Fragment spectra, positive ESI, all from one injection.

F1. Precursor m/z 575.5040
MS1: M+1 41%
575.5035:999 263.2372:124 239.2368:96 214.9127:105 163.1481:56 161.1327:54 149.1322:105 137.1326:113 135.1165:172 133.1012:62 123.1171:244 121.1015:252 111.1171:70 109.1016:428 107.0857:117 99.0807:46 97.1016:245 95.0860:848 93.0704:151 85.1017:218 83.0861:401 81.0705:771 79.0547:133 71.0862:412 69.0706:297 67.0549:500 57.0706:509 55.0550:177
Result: The ion is C37H67O4+. tR 755 s.
Peaks:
m/z 55.0550 C4H7+
m/z 57.0706 C4H9+
m/z 67.0549 C5H7+
m/z 69.0706 C5H9+
m/z 71.0862 C5H11+
m/z 79.0547 C6H7+
m/z 81.0705 C6H9+
m/z 83.0861 C6H11+
m/z 85.1017 C6H13+
m/z 93.0704 C7H9+
m/z 95.0860 C7H11+
m/z 97.1016 C7H13+
m/z 99.0807 C6H11O+
m/z 107.0857 C8H11+
m/z 109.1016 C8H13+
m/z 111.1171 C8H15+
m/z 121.1015 C9H13+
m/z 123.1171 C9H15+
m/z 133.1012 C10H13+
m/z 135.1165 C10H15+
m/z 137.1326 C10H17+
m/z 149.1322 C11H17+
m/z 161.1327 C12H17+
m/z 163.1481 C12H19+
m/z 263.2372 C18H31O+
m/z 575.5035 precursor

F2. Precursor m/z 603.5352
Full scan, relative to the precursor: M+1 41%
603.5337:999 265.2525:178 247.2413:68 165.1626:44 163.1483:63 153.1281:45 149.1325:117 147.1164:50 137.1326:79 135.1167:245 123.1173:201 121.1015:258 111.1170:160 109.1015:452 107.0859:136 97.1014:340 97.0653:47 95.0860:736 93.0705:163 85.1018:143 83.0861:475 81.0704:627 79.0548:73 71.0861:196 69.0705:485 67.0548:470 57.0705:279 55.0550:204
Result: The ion is C39H71O4+. tR 759 s.
Peaks:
m/z 55.0550 C4H7+
m/z 57.0705 C4H9+
m/z 67.0548 C5H7+
m/z 69.0705 C5H9+
m/z 71.0861 C5H11+
m/z 79.0548 C6H7+
m/z 81.0704 C6H9+
m/z 83.0861 C6H11+
m/z 85.1018 C6H13+
m/z 93.0705 C7H9+
m/z 95.0860 C7H11+
m/z 97.0653 C6H9O+
m/z 97.1014 C7H13+
m/z 107.0859 C8H11+
m/z 109.1015 C8H13+
m/z 111.1170 C8H15+
m/z 121.1015 C9H13+
m/z 123.1173 C9H15+
m/z 135.1167 C10H15+
m/z 137.1326 C10H17+
m/z 147.1164 C11H15+
m/z 149.1325 C11H17+
m/z 153.1281 C10H17O+
m/z 163.1483 C12H19+
m/z 265.2525 C18H33O+
m/z 603.5337 precursor

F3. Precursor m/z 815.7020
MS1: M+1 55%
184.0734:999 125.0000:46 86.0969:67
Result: [M+H]+ of SM 42:1;O2, C47H95N2O6P (rule-based lipid annotation). Sum composition; the individual chains are not resolved. tR 760 s.
Peaks:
m/z 86.0969 C5H12N+
m/z 125.0000 C2H6O4P+
m/z 184.0734 C5H15NO4P+

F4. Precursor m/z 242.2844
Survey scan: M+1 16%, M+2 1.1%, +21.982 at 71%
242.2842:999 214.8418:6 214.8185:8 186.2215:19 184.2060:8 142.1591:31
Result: [M]+ of C16H36N: Tetrabutylammonium, CCCC[N+](CCCC)(CCCC)CCCC, or an isomer much like it. tR 762 s.
Peaks:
m/z 142.1591 C9H20N+
m/z 184.2060 C12H26N+ (loss of C4H10)
m/z 186.2215 C12H28N+ (loss of C4H8)
m/z 242.2842 precursor
Possible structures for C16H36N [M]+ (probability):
Tetrabutylammonium, CCCC[N+](CCCC)(CCCC)CCCC, p=0.46
none of these, p=0.54

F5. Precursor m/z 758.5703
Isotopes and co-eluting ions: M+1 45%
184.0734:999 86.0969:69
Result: Lipid PC 34:2 (C42H80NO8P, [M+H]+); chains and positions are not fixed. tR 762 s.
Peaks:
m/z 86.0969 C5H12N+
m/z 184.0734 C5H15NO4P+

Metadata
Species: Mus musculus
Instrument: Thermo Q Exactive HF-X Orbitrap
Preparation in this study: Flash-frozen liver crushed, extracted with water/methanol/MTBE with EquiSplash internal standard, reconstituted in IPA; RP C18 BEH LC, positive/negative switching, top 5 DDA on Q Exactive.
Sample: extract: water/methanol/MTBE liquid-liquid partition; strain: C57BL/6J; material: liver; genotype: p53 K316P mutant; method: reversed phase C18 lipidomics, positive/negative switching
Title: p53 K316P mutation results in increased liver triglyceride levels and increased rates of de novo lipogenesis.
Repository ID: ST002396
